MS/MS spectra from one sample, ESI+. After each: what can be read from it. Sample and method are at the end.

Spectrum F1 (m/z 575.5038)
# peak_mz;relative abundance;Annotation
55.0549;150;C4H7+
57.0706;463;C4H9+
67.0549;569;C5H7+
69.0707;345;C5H9+
71.0863;402;C5H11+
81.0705;638;C6H9+
83.0861;313;C6H11+
85.1017;203;C6H13+
93.0703;152;C7H9+
95.0860;905;C7H11+
97.1015;208;C7H13+
107.0856;141;C8H11+
109.1015;465;C8H13+
121.1015;131;C9H13+
123.1172;245;C9H15+
137.1325;124;C10H17+
239.2369;176;C16H31O+
575.5029;999;C37H67O4+ (precursor)
Call: The ion is C37H67O4+. (p = 1.00). Retention time: 4 s.

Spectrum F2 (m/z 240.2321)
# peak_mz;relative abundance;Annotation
57.0704;12;C4H9+
58.0656;11;C3H8N+
71.0861;8;C5H11+
85.1015;6;C6H13+
95.0859;11;C7H11+
109.1014;12;C8H13+
183.1741;28;C12H23O+ (C3H7N lost)
215.7505;20;
240.2321;999;C15H30NO+ (precursor)
Call: The ion is C15H30NO+. (p = 0.93). Retention time: 38 s.
Ranked candidates: N-cyclopropyldodecanamide, CCCCCCCCCCCC(=O)NC1CC1 as [M+H]+ (47%) | Lauric isopropanolamide, CCCCCCCCCCCC(=O)NCC(C)O as [M+H-H2O]+ (8%) | other (45%)

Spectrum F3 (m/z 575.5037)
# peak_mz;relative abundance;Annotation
57.0706;600;C4H9+
60.9814;130;
67.0548;494;C5H7+
69.0705;208;C5H9+
71.0861;419;C5H11+
79.0546;155;C6H7+
81.0704;687;C6H9+
83.0859;375;C6H11+
85.1017;248;C6H13+
93.0700;156;C7H9+
95.0860;722;C7H11+
97.1016;203;C7H13+
109.1015;422;C8H13+
121.1013;167;C9H13+
123.1169;280;C9H15+
137.1326;126;C10H17+
263.2361;178;
575.5045;999;C37H67O4+ (precursor)
Call: The ion is C37H67O4+. Likely class: Glycerolipids. (p = 1.00). Retention time: 39 s.

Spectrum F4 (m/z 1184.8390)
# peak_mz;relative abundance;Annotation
100.1123;751;C6H14N+
114.0915;259;C6H12NO+
128.1069;353;C7H14NO+
142.0864;425;C7H12NO2+
156.1022;619;C8H14NO2+
171.1494;393;C9H19N2O+
199.1440;827;C10H19N2O2+
210.1488;458;C12H20NO2+
223.1804;362;
224.1647;999;C13H22NO2+
251.1756;630;C14H23N2O2+
298.2102;782;
322.2132;646;C17H28N3O3+
323.2327;391;C16H29N5O2+•
425.3122;744;
435.2973;260;
449.3124;344;
675.4808;299;
Call: The ion is C62H110N11O11+. (p = 0.92). Retention time: 62 s.

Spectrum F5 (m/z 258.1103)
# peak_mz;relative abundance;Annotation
86.0969;48;C5H12N+
104.1073;999;C5H14NO+
125.0000;74;C2H6O4P+
184.0733;80;C5H15NO4P+ (C3H6O2 lost)
258.1100;242;C8H21NO6P+ (precursor)
Call: C8H21NO6P, seen as [M]+. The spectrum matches Glycero-3-phosphocholine, OP(=O)(OCC[N+](C)(C)C)OCC(O)CO (MSI level 2). Retention time: 67 s.

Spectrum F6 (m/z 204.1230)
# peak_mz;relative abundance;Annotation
60.0814;221;C3H10N+
85.0289;999;C4H5O2+
144.1019;46;C7H14NO2+ (C2H4O2 lost)
145.0495;272;C6H9O4+ (C3H9N lost)
204.1228;939;C9H18NO4+ (precursor)
Call: The ion is C9H18NO4+. (p = 1.00). Retention time: 68 s.

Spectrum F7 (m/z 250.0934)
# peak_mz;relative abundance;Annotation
91.0547;22;
136.0617;999;C5H6N5+
250.0932;235;C10H12N5O3+ (precursor)
Call: The ion is C10H12N5O3+. This ion alone may not settle the call. (p = 0.91). Retention time: 68 s.

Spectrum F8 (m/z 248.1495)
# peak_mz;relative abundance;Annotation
60.0816;150;C3H10N+
85.0290;834;C4H5O2+
87.0446;45;
103.0395;152;C4H7O3+
105.0551;27;
144.1023;39;C7H14NO2+
145.0497;72;
189.0759;249;C8H13O5+ (C3H9N lost)
215.0725;51;
248.1507;999;C11H22NO5+ (precursor)
Call: CAR 4:0;O, C11H21NO5, [M+H]+ (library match). Retention time: 70 s.

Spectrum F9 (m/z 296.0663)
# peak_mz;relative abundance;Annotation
86.0970;155;C5H12N+
104.1075;999;C5H14NO+ choline
236.9926;436;C5H11KO6P+ from *CCOP(=O)([O-])OCC(O)CO
296.0659;369;C8H20KNO6P+ (precursor)
Call: C8H20NO6P, seen as [M+K]+; assigned to Glycero-3-phosphocholine, C[N+](C)(C)CCOP(=O)([O-])OCC(O)CO. (p = 0.95). Retention time: 70 s.
Ranked candidates for C8H20NO6P [M+K]+: Glycero-3-phosphocholine, C[N+](C)(C)CCOP(=O)([O-])OCC(O)CO (95%) | other (5%)

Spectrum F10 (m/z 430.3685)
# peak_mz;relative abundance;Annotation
219.0832;11;
260.2000;5;
311.2952;12;C20H39O2+
412.3597;10;C28H46NO+ (H2O lost)
430.3692;999;C28H48NO2+ (precursor)
Call: The ion is C28H48NO2+. (p = 0.96). Retention time: 71 s.

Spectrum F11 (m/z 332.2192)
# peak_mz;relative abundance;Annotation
58.0657;5;C3H8N+
91.0544;11;C7H7+
119.0857;7;C9H11+
240.2686;8;
332.2195;999;C18H31NNaO3+ (precursor)
Call: The ion is C18H31NNaO3+. This ion alone may not settle the call. (p = 0.98). Retention time: 87 s.

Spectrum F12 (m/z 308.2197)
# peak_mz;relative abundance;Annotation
71.0860;10;C5H11+
76.0220;8;
99.0806;17;C6H11O+
151.1116;9;C10H15O+
165.0908;8;C10H13O2+
166.0842;8;C7H13NNaO2+
175.1120;8;
179.1065;10;
180.0994;67;C8H15NNaO2+
193.1226;25;
194.1153;40;C9H17NNaO2+
208.1312;25;C10H19NNaO2+
245.1902;17;
263.2013;11;
273.1856;21;
290.2113;21;
291.1933;68;C16H28NaO3+ (NH3 lost)
308.2195;999;C16H31NNaO3+ (precursor)
Call: The ion is C16H31NNaO3+. This ion alone may not settle the call. (p = 0.95). Retention time: 89 s.

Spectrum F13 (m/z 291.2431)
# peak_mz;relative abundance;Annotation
71.0861;9;C5H11+
81.0705;6;C6H9+
85.0654;6;C5H9O+
93.0704;6;C7H9+
95.0860;7;C7H11+
99.0808;11;C6H11O+
109.1015;6;C8H13+
151.1116;7;C10H15O+
159.0284;15;
165.0912;7;
193.1227;10;
218.0268;7;
243.2516;6;
245.1905;16;C17H25O+ (CH6N2 lost)
273.1852;14;
274.1845;6;
274.2167;141;C18H28NO+ (NH3 lost)
291.2434;999;C18H31N2O+ (precursor)
Call: Ion C18H31N2O+; neutral C18H30N2O, RDBE 5; structure open. Retention time: 90 s.

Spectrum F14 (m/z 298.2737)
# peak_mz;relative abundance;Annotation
57.0706;631;C4H9+
69.0705;790;C5H9+
71.0862;396;C5H11+
81.0704;528;C6H9+
83.0861;999;C6H11+
95.0860;593;C7H11+
97.1016;889;C7H13+
109.1016;466;C8H13+
111.1171;407;C8H15+
123.1171;326;C9H15+
127.1116;272;C8H15O+
133.1015;250;C10H13+
141.1275;271;C9H17O+
245.2263;450;
253.2533;279;C17H33O+ (CH3NO lost)
263.2362;471;
281.2450;270;
298.2730;461;C18H36NO2+ (precursor)
Call: The ion is C18H36NO2+. (p = 1.00). Retention time: 91 s.

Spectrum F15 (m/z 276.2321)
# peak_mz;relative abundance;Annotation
81.0704;189;C6H9+
93.0702;227;C7H9+
95.0859;185;C7H11+
107.0859;200;C8H11+
119.0859;229;C9H11+
121.1014;312;C9H13+
133.1013;245;C10H13+
135.1169;447;C10H15+
147.1168;368;C11H15+
149.1325;401;C11H17+
159.1171;201;C12H15+
161.1326;507;C12H17+
175.1482;461;C13H19+
217.1954;246;C16H25+ (C2H5NO lost)
241.1951;482;C18H25+ (H2O + NH3 lost)
258.2422;233;
259.2056;999;C18H27O+ (NH3 lost)
276.2337;995;C18H30NO+ (precursor)
Call: The ion is C18H30NO+. (p = 0.98). Retention time: 92 s.

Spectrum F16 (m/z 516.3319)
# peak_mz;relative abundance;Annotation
85.1017;150;C6H13+
100.1123;29;
102.1281;999;C6H16N+
119.0858;332;C9H11+
135.0804;75;C9H11O+
215.1673;103;C15H21N+•
215.1929;40;
516.3268;86;
Call: The ion is best explained as C30H46NO6+. Retention time: 92 s.

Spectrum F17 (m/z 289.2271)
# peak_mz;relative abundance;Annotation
121.1016;5;
176.1069;5;
272.2009;168;C18H26NO+ (NH3 lost)
289.2274;999;C18H29N2O+ (precursor)
Call: The ion is C18H29N2O+. (p = 0.94). Retention time: 95 s.

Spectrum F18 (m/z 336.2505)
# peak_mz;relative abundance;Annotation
180.0997;49;C8H15NNaO2+
194.1153;79;C9H17NNaO2+
208.1306;45;C10H19NNaO2+
336.2508;999;C18H35NNaO3+ (precursor)
Call: The ion is C18H35NNaO3+. This ion alone may not settle the call. (p = 0.98). Retention time: 97 s.

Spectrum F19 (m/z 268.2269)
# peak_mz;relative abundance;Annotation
67.0548;183;C5H7+
81.0704;263;C6H9+
85.1017;322;C6H13+
95.0859;268;C7H11+
97.1016;175;C7H13+
99.0809;277;C6H11O+
107.0859;211;C8H11+
109.1014;295;C8H13+
113.0963;670;C7H13O+
121.1014;446;C9H13+
123.1171;175;C9H15+
125.0963;686;C8H13O+
135.1170;257;C10H15+
205.1949;311;C15H25+ (CH5NO2 lost)
223.2057;170;C15H27O+ (CH3NO lost)
233.1902;413;C16H25O+ (H2O + NH3 lost)
251.2006;999;C16H27O2+ (NH3 lost)
268.2277;283;C16H30NO2+ (precursor)
Call: The ion is C16H30NO2+. (p = 0.99). Retention time: 102 s.

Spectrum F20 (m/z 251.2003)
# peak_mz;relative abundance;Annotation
55.0549;181;C4H7+
57.0706;201;C4H9+
67.0549;350;C5H7+
69.0705;207;C5H9+
81.0704;493;C6H9+
85.1017;268;C6H13+
93.0703;261;C7H9+
95.0860;517;C7H11+
97.1017;209;C7H13+
107.0859;244;C8H11+
109.1015;436;C8H13+
113.0964;414;C7H13O+
121.1014;366;C9H13+
123.1170;224;C9H15+
125.0963;497;C8H13O+
135.1169;250;C10H15+
233.1899;266;C16H25O+ (H2O lost)
251.2010;999;C16H27O2+ (precursor)
Call: The ion is C16H27O2+. (p = 1.00). Retention time: 103 s.

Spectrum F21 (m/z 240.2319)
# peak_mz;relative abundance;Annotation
57.0705;14;C4H9+
58.0659;12;C3H8N+
71.0861;10;C5H11+
83.0860;6;C6H11+
85.1016;7;C6H13+
95.0860;12;C7H11+
109.1016;9;C8H13+
183.1742;27;C12H23O+ (C3H7N lost)
240.2321;999;C15H30NO+ (precursor)
Call: The ion is C15H30NO+. (p = 1.00). Retention time: 106 s.
Ranked candidates: Lauric isopropanolamide, CCCCCCCCCCCC(=O)NCC(C)O as [M+H-H2O]+ (15%) | N-cyclopropyldodecanamide, CCCCCCCCCCCC(=O)NC1CC1 as [M+H]+ (4%) | N-(3-hydroxypropyl)dodecanamide, CCCCCCCCCCCC(=O)NCCCO as [M+H-H2O]+ (4%) | other (77%)

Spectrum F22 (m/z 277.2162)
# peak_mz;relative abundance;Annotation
67.0549;81;C5H7+
69.0706;63;C5H9+
79.0548;73;C6H7+
81.0704;123;C6H9+
93.0703;149;C7H9+
95.0497;59;C6H7O+
95.0860;103;C7H11+
107.0859;126;C8H11+
109.1016;84;C8H13+
119.0860;57;C9H11+
121.1013;124;C9H13+
133.1013;63;C10H13+
135.1169;158;C10H15+
149.1326;92;C11H17+
151.1118;88;C10H15O+
179.1431;85;C12H19O+ (C6H10O lost)
259.2051;71;
277.2161;999;C18H29O2+ (precursor)
Call: The ion is C18H29O2+. (p = 1.00). Retention time: 110 s.

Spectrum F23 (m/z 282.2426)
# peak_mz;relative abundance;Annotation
57.0706;784;C4H9+
67.0548;395;C5H7+
69.0705;547;C5H9+
81.0704;619;C6H9+
83.0862;405;C6H11+
95.0860;632;C7H11+
97.1017;306;C7H13+
107.0859;295;C8H11+
109.1015;539;C8H13+
121.1014;649;C9H13+
127.1118;723;C8H15O+
135.1168;438;C10H15+
139.1118;855;C9H15O+
219.2108;355;C16H27+ (CH5NO2 lost)
247.2053;358;
247.2358;358;
265.2164;999;C17H29O2+ (NH3 lost)
265.2458;371;
Call: The ion is C17H32NO2+. (p = 0.95). Retention time: 114 s.

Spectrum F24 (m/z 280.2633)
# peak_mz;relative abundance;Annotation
57.0705;303;C4H9+
67.0548;241;C5H7+
69.0705;308;C5H9+
81.0704;490;C6H9+
83.0861;326;C6H11+
95.0860;579;C7H11+
97.1016;247;C7H13+
109.1014;427;C8H13+
119.0855;132;C9H11+
121.1012;204;C9H13+
123.1172;245;C9H15+
133.1012;184;C10H13+
135.1170;167;C10H15+
137.1329;147;C10H17+
147.1168;175;C11H15+
245.2264;648;C18H29+ (H2O + NH3 lost)
263.2371;694;C18H31O+ (NH3 lost)
280.2632;999;C18H34NO+ (precursor)
Call: The ion is C18H34NO+. (p = 1.00). Retention time: 117 s.

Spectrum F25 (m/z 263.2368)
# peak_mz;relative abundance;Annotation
57.0706;79;C4H9+
67.0548;201;C5H7+
81.0704;360;C6H9+
83.0861;82;C6H11+
93.0703;80;C7H9+
95.0860;398;C7H11+
107.0859;71;C8H11+
109.1015;307;C8H13+
121.1014;106;C9H13+
123.1169;172;C9H15+
133.1013;97;C10H13+
135.1168;72;C10H15+
137.1327;87;C10H17+
147.1169;92;C11H15+
149.1324;77;C11H17+
161.1326;79;C12H17+
245.2263;275;C18H29+ (H2O lost)
263.2366;999;C18H31O+ (precursor)
Call: The ion is C18H31O+. (p = 1.00). Retention time: 118 s.

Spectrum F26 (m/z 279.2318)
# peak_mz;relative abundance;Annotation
57.0706;456;C4H9+
67.0549;341;C5H7+
69.0706;182;C5H9+
71.0861;151;C5H11+
81.0704;434;C6H9+
83.0861;122;C6H11+
93.0704;170;C7H9+
95.0860;440;C7H11+
107.0857;126;C8H11+
109.1014;330;C8H13+
121.1014;199;C9H13+
123.1170;176;C9H15+
127.1120;280;C8H15O+
135.1168;228;C10H15+
141.1272;173;C9H17O+
153.1272;191;C10H17O+
261.2213;189;C18H29O+ (H2O lost)
279.2317;999;C18H31O2+ (precursor)
Call: The ion is C18H31O2+. (p = 1.00). Retention time: 122 s.

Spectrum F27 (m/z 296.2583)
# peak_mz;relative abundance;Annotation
57.0706;589;C4H9+
67.0549;270;C5H7+
69.0705;208;C5H9+
71.0860;175;C5H11+
81.0704;355;C6H9+
95.0859;324;C7H11+
109.1015;243;C8H13+
121.1014;269;C9H13+
123.1170;173;C9H15+
127.1120;569;C8H15O+
135.1168;334;C10H15+
141.1275;409;C9H17O+
153.1275;403;C10H17O+
169.1225;210;C10H17O2+
214.8038;196;
261.2216;247;C18H29O+ (H2O + NH3 lost)
279.2318;999;C18H31O2+ (NH3 lost)
296.2573;199;C18H34NO2+ (precursor)
Call: The ion is C18H34NO2+. (p = 0.99). Retention time: 123 s.

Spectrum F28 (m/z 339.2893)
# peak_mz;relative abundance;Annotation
57.0706;136;C4H9+
67.0549;174;C5H7+
69.0706;242;C5H9+
81.0705;285;C6H9+
83.0861;151;C6H11+
95.0861;327;C7H11+
107.0860;128;C8H11+
109.1015;292;C8H13+
121.1015;172;C9H13+
123.1170;145;C9H15+
127.1125;136;C8H15O+
135.1171;253;C10H15+
153.1276;511;C10H17O+
169.1228;125;
233.2269;129;C17H29+
251.2364;160;
261.2220;203;C18H29O+ (C3H10O2 lost)
279.2322;999;C18H31O2+ (C3H8O lost)
Call: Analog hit: 8-hydroxy-8-(3-octyloxiran-2-yl)octanoic acid | CCCCCCCCC1OC1C(O)CCCCCCC(=O)O | [M+H-H2O]+ | delta +42.0470 | +C3H6. That gives C21H39O3+. The formula is firmer than the structure. Retention time: 123 s.

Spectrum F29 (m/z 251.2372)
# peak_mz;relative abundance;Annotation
55.0186;123;C3H3O+
57.0343;104;C3H5O+
57.0707;159;C4H9+
67.0550;120;C5H7+
69.0706;303;C5H9+
71.0863;85;C5H11+
81.0705;217;C6H9+
83.0862;174;C6H11+
93.0704;93;C7H9+
95.0861;319;C7H11+
97.1018;96;C7H13+
109.1017;168;C8H13+
121.1015;118;C9H13+
135.1171;140;C10H15+
139.1120;145;C9H15O+
153.1276;426;C10H17O+ (C7H14 lost)
169.1590;299;C11H21O+ (C6H10 lost)
251.2372;999;C17H31O+ (precursor)
Call: The ion is C17H31O+. (p = 1.00). Retention time: 125 s.

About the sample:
Organism or sample type: Mus musculus
Acquired on: Thermo Q Exactive HF-X Orbitrap
Study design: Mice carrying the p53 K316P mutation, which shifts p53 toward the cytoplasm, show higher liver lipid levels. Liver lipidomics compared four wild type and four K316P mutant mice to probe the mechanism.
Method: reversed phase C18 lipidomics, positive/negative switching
Material: liver
Extract: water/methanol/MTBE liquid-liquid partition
Strain: C57BL/6J
Genotype: wild type
Title: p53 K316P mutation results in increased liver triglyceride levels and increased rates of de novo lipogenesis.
